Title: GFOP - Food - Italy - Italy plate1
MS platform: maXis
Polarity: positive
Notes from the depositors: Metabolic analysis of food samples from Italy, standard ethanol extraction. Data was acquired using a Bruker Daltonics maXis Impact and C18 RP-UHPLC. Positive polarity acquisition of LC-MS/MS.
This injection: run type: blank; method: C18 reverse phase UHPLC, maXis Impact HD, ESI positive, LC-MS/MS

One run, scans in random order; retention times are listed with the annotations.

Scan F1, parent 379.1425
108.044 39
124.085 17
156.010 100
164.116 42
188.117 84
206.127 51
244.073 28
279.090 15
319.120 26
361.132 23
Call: Ion C17H23N4O4S+, likely [M+H]+ of C17H22N4O4S; structure open. Likely class: Benzene and substituted derivatives. (p = 0.96). Eluted at 3.7 min.
Fragment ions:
108.044 C6H6NO+
124.085 C6H10N3+
156.010 C6H6NO2S+
164.116 C9H14N3+
188.117 C11H14N3+ (C6H9NO4S lost)
206.127 C11H16N3O+ (C6H7NO3S lost)
244.073 C9H14N3O3S+ (C8H9NO lost)
279.090 C12H15N4O2S+ (C5H8O2 lost)
319.120 C15H19N4O2S+ (C2H4O2 lost)
361.132 C17H21N4O3S+ (H2O lost)

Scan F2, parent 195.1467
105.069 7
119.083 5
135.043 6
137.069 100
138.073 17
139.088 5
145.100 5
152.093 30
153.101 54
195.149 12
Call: The ion is C11H19N2O+. (p = 1.00). Eluted at 4.4 min.
Fragment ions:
105.069 C8H9+ (C3H10N2O lost)
119.083 C9H11+ (C2H8N2O lost)
137.069 C7H9N2O+ (C4H10 lost)
153.101 C8H13N2O+ (C3H6 lost)
195.149 precursor

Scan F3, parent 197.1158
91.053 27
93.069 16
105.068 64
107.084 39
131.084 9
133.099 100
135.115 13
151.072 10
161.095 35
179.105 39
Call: [M+H]+ of C11H16O3. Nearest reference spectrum Loliolide, CC1(C)CC(O)CC2(C)OC(=O)C=C12; the fit is partial, so an isomer is as likely. Eluted at 3.7 min.
Fragment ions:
91.053 C7H7+ (C4H10O3 lost)
93.069 C7H9+ (C4H8O3 lost)
105.068 C8H9+ (C3H8O3 lost)
107.084 C8H11+ (C3H6O3 lost)
131.084 C10H11+ (CH6O3 lost)
133.099 C10H13+ (CH2O2 + H2O lost)
135.115 C10H15+ (CH2O3 lost)
161.095 C11H13O+ (2 H2O lost)
179.105 C11H15O2+ (H2O lost)

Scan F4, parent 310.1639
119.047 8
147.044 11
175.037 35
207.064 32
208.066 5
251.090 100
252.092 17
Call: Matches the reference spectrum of Sinapine. Formula C16H24NO5, ion [M]+, structure COc1cc(C=CC(=O)OCC[N+](C)(C)C)cc(OC)c1O. Eluted at 3.1 min.
Fragment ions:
119.047 C8H7O+ (C8H17NO4 lost)
147.044 C9H7O2+ coumaroyl acylium
207.064 C11H11O4+ (C5H13NO lost)
251.090 C13H15O5+ (C3H9N lost)

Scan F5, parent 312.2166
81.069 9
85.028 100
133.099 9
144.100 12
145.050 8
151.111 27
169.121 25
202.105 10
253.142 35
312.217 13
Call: Level 3: CAR 10:2 | C17H29NO4 | [M+H]+. Eluted at 5.0 min.
Fragment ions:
81.069 C6H9+
85.028 C4H5O2+
133.099 C10H13+ (C7H17NO4 lost)
144.100 C7H14NO2+ (C10H16O2 lost)
145.050 C6H9O4+ (C11H21N lost)
151.111 C10H15O+ (C7H15NO3 lost)
169.121 C10H17O2+ (C7H13NO2 lost)
202.105 C9H16NO4+ (C8H14 lost)
253.142 C14H21O4+ (C3H9N lost)
312.217 precursor

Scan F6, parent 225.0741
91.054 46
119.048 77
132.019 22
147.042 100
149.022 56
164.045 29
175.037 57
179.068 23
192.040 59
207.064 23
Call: Formula C11H12O5, ion [M+H]+. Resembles Sinapic acid (c1(OC)cc(C=CC(=O)O)cc(OC)c1O) but not peak for peak; possibly an isomer. Eluted at 3.1 min.
Fragment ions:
91.054 C7H7+ (C4H6O5 lost)
119.048 C8H7O+ (C3H6O4 lost)
147.042 C9H7O2+ (C2H6O3 lost)
149.022 C8H5O3+ (C3H8O2 lost)
175.037 C10H7O3+ (CH6O2 lost)
179.068 C10H11O3+ (CH2O2 lost)
207.064 C11H11O4+ (H2O lost)

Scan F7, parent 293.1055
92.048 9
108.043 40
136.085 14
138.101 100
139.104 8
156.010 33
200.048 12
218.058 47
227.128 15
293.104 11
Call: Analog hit: Sulfaperin | Cc1cnc(NS(=O)(=O)c2ccc(N)cc2)nc1 | [M+H]+ | delta +28.0313 | +C2H4. Likely C13H16N4O2S, observed as [M+H]+. The link is tentative. Eluted at 3.9 min.
Fragment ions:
92.048 C6H6N+
108.043 C6H6NO+ (C7H11N3OS lost)
138.101 C7H12N3+ (C6H5NO2S lost)
156.010 C6H6NO2S+ (C7H11N3 lost)
227.128 C13H15N4+ (H2O2S lost)
293.104 precursor

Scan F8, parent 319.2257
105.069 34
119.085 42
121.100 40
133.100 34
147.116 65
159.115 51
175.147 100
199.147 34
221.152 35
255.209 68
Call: The ion is C20H31O3+. (p = 0.99). Eluted at 4.9 min.
Fragment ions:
105.069 C8H9+
119.085 C9H11+
121.100 C9H13+ (C11H18O3 lost)
133.100 C10H13+ (C10H18O3 lost)
147.116 C11H15+ (C9H16O3 lost)
159.115 C12H15+ (C8H16O3 lost)
175.147 C13H19+ (C7H12O3 lost)
199.147 C15H19+ (C5H12O3 lost)
221.152 C14H21O2+ (C6H10O lost)
255.209 C19H27+ (CH2O2 + H2O lost)

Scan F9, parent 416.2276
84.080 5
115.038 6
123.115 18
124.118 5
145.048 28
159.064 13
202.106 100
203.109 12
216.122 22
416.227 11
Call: Ion C20H34NO8+, likely [M+H]+ of C20H33NO8; structure open. (p = 0.94). Eluted at 3.4 min.
Possible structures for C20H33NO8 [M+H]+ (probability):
COC(=O)CCC(=O)OC1CC(C)(C)N(CCOC(=O)CCC(=O)O)C(C)(C)C1 (in silico) (0.21)
something else (0.79)
Fragment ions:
84.080 C5H10N+
115.038 C5H7O3+
123.115 C9H15+
145.048 C6H9O4+
159.064 C7H11O4+
202.106 C9H16NO4+
216.122 C10H18NO4+
416.227 precursor

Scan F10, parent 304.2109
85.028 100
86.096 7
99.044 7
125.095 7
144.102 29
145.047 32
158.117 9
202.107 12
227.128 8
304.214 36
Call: CAR 8:0;O, C15H29NO5, [M+H]+; acylcarnitine by its class-specific fragments. The places of the oxygens and of any double bond are not determined. Eluted at 3.8 min.
Fragment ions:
85.028 C4H5O2+
86.096 C5H12N+
99.044 C5H7O2+
125.095 C8H13O+ (C7H17NO4 lost)
144.102 C7H14NO2+ (C8H16O3 lost)
145.047 C6H9O4+ (C9H21NO lost)
158.117 C8H16NO2+ (C7H14O3 lost)
202.107 C9H16NO4+ (C6H14O lost)
227.128 C12H19O4+ (C3H11NO lost)

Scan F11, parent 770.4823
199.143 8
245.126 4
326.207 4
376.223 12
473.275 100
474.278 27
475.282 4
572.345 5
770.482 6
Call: Ion C40H64N7O8+, likely [M+H]+ of C40H63N7O8; structure open. Likely class: Polypeptides. (p = 0.96). Eluted at 4.8 min.
Possible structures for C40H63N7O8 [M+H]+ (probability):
CC(C)CC(NC(=O)C(Cc1ccccc1)NC(=O)C1CCCN1C(=O)C1CCCN1C(=O)C(NC(=O)C(NC(=O)C(N)C(C)C)C(C)C)C(C)C)C(=O)O (in silico) (0.15)
something else (0.85)
Fragment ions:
199.143 C10H19N2O2+
245.126 C14H17N2O2+
770.482 precursor

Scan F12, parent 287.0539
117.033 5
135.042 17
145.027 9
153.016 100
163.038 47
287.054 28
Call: The ion is C15H11O6+. (p = 0.99). Eluted at 4.4 min.
Fragment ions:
117.033 C8H5O+ (C7H6O5 lost)
135.042 C8H7O2+ (C7H4O4 lost)
145.027 C9H5O2+ (C6H6O4 lost)
153.016 C7H5O4+ (C8H6O2 lost)
163.038 C9H7O3+ (C6H4O3 lost)
287.054 precursor

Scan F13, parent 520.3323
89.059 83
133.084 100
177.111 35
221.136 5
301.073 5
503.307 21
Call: [M+NH4]+ of undecaethylene glycol (C22H46O12); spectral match. OCCOCCOCCOCCOCCOCCOCCOCCOCCOCCOCCO. Eluted at 3.7 min.
Fragment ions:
89.059 C4H9O2+
133.084 C6H13O3+
177.111 C8H17O4+
221.136 C10H21O5+

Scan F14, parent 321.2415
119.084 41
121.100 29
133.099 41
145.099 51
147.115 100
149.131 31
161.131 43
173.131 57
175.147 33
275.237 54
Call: The ion is C20H33O3+. (p = 1.00). Eluted at 5.2 min.
Fragment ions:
119.084 C9H11+
121.100 C9H13+
133.099 C10H13+ (C10H20O3 lost)
145.099 C11H13+ (C9H20O3 lost)
147.115 C11H15+ (C9H18O3 lost)
149.131 C11H17+ (C9H16O3 lost)
161.131 C12H17+ (C8H16O3 lost)
173.131 C13H17+ (C7H16O3 lost)
175.147 C13H19+ (C7H14O3 lost)
275.237 C19H31O+ (CH2O2 lost)

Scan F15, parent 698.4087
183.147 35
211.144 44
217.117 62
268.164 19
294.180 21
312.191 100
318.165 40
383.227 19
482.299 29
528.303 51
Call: Ion C32H56N7O10+, likely [M+H]+ of C32H55N7O10; structure open. (p = 0.98). Eluted at 3.4 min.
Fragment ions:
183.147 C10H19N2O+

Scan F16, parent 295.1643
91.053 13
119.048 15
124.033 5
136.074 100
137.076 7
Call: Level 2: H-Tyr-Leu-OH | C15H22N2O4 | [M+H]+ | CC(C)CC(NC(=O)C(N)Cc1ccc(O)cc1)C(=O)O Could also be H-Tyr-Ile-OH (CCC(C)C(NC(=O)C(N)Cc1ccc(O)cc1)C(=O)O). Eluted at 2.1 min.
Fragment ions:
91.053 C7H7+
119.048 C8H7O+ (C7H16N2O3 lost)
136.074 C8H10NO+ (C7H13NO3 lost)

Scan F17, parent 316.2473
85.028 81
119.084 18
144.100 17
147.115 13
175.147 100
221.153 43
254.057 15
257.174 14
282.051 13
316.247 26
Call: [M+H]+ of CAR 10:0, C17H33NO4 (rule-based lipid annotation). Eluted at 5.4 min.
Fragment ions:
85.028 C4H5O2+
119.084 C9H11+ (C8H23NO4 lost)
144.100 C7H14NO2+ (C10H20O2 lost)
147.115 C11H15+ (C6H19NO4 lost)
221.153 C14H21O2+ (C3H13NO2 lost)
257.174 C14H25O4+ (C3H9N lost)
316.247 precursor

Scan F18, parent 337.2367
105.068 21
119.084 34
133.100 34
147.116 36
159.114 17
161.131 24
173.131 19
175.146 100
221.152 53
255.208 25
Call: Ion C20H33O4+, likely [M+H]+ of C20H32O4; structure open. (p = 0.88). Eluted at 5.0 min.
Fragment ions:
105.068 C8H9+
119.084 C9H11+
133.100 C10H13+
147.116 C11H15+ (C9H18O4 lost)
159.114 C12H15+ (C8H18O4 lost)
161.131 C12H17+ (C8H16O4 lost)
173.131 C13H17+ (C7H16O4 lost)
175.146 C13H19+ (C7H14O4 lost)
221.152 C14H21O2+ (C6H12O2 lost)
255.208 C19H27+ (CH6O4 lost)

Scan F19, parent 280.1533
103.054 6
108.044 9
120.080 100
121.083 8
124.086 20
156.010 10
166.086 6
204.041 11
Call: The ion is C15H22NO4+. (p = 1.00). Eluted at 4.9 min.
Fragment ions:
103.054 C8H7+ (C7H15NO4 lost)
108.044 C6H6NO+ (C9H16O3 lost)
120.080 C8H10N+ (C7H12O4 lost)
166.086 C9H12NO2+ (C6H10O2 lost)

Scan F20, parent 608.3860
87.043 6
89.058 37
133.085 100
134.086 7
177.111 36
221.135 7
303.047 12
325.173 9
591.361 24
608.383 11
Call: Level 3: C26H54O14 | [M+NH4]+ | HO-PEG13-OH or isomer | OCCOCCOCCOCCOCCOCCOCCOCCOCCOCCOCCOCCOCCO. Eluted at 3.9 min.
Fragment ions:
87.043 C4H7O2+
89.058 C4H9O2+
133.085 C6H13O3+
177.111 C8H17O4+
221.135 C10H21O5+
608.383 precursor

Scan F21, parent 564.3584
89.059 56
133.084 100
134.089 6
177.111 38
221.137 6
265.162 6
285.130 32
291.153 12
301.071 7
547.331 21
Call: Level 3: C24H50O13 | [M+NH4]+ | dodecaethylene glycol or isomer | C(COCCOCCOCCOCCOCCOCCOCCO)OCCOCCOCCOCCO. Eluted at 3.8 min.
Fragment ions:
89.059 C4H9O2+
133.084 C6H13O3+
177.111 C8H17O4+
221.137 C10H21O5+
265.162 C12H25O6+
547.331 C24H51O13+ (NH3 lost)

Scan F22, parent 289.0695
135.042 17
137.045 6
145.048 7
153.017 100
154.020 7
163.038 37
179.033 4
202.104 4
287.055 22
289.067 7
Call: [M+H]+ of C15H12O6. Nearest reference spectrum Eriodictyol, O=C1CC(c2ccc(O)c(O)c2)Oc2cc(O)cc(O)c21; the fit is partial, so an isomer is as likely. Eluted at 4.4 min.
Fragment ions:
135.042 C8H7O2+ (C7H6O4 lost)
153.017 C7H5O4+ (C8H8O2 lost)
163.038 C9H7O3+ (C6H6O3 lost)
179.033 C9H7O4+ (C6H6O2 lost)
289.067 precursor

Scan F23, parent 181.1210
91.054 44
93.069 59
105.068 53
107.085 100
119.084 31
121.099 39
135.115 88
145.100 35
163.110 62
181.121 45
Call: Formula C11H16O2, ion [M+H]+. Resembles Dihydroactinidiolide (CC1(C)CCCC2(C)OC(=O)C=C12) but not peak for peak; possibly an isomer. Eluted at 5.2 min.
Fragment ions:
91.054 C7H7+ (C4H10O2 lost)
93.069 C7H9+ (C4H8O2 lost)
105.068 C8H9+ (C3H8O2 lost)
107.085 C8H11+ (C3H6O2 lost)
119.084 C9H11+ (C2H6O2 lost)
121.099 C9H13+ (C2H4O2 lost)
135.115 C10H15+ (CH2O2 lost)
145.100 C11H13+ (2 H2O lost)
163.110 C11H15O+ (H2O lost)
181.121 precursor

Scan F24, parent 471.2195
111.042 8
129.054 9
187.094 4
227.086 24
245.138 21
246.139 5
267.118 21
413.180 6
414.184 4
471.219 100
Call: Ion C21H36NaO10+, likely [M+Na]+ of C21H36O10; structure open. (p = 0.96). Eluted at 5.1 min.
Fragment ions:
129.054 C6H9O3+
227.086 C9H16NaO5+
245.138 C12H21O5+
471.219 precursor

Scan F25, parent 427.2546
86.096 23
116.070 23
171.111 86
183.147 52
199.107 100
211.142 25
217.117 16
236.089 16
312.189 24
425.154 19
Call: Ion C20H35N4O6+, likely [M+H]+ of C20H34N4O6; structure open. (p = 0.97). Eluted at 3.2 min.
Possible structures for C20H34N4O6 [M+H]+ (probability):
CCC(C)C(NC(=O)C1CCCN1C(=O)C(N)C(C)O)C(=O)N1CCCC1C(=O)O (in silico) (0.07)
CC(C)CC(NC(=O)C1CCCN1C(=O)C(N)C(C)O)C(=O)N1CCCC1C(=O)O (in silico) (0.06)
something else (0.87)
Fragment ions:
86.096 C5H12N+
116.070 C5H10NO2+
171.111 C8H15N2O2+
183.147 C10H19N2O+
199.107 C9H15N2O3+
211.142 C11H19N2O2+
217.117 C9H17N2O4+
236.089 C12H14NO4+ (C8H21N3O2 lost)
312.189 C15H26N3O4+ (C5H9NO2 lost)

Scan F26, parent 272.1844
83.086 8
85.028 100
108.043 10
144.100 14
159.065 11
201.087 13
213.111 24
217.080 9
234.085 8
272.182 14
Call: acylcarnitine; CAR 7:1; C14H25NO4; [M+H]+. Double-bond position and branching are not determined. Eluted at 3.5 min.
Fragment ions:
83.086 C6H11+ (C8H15NO4 lost)
85.028 C4H5O2+ (C10H21NO2 lost)
108.043 C6H6NO+ (C8H20O3 lost)
144.100 C7H14NO2+ (C7H12O2 lost)
159.065 C7H11O4+ (C7H15N lost)
213.111 C11H17O4+ (C3H9N lost)
272.182 precursor
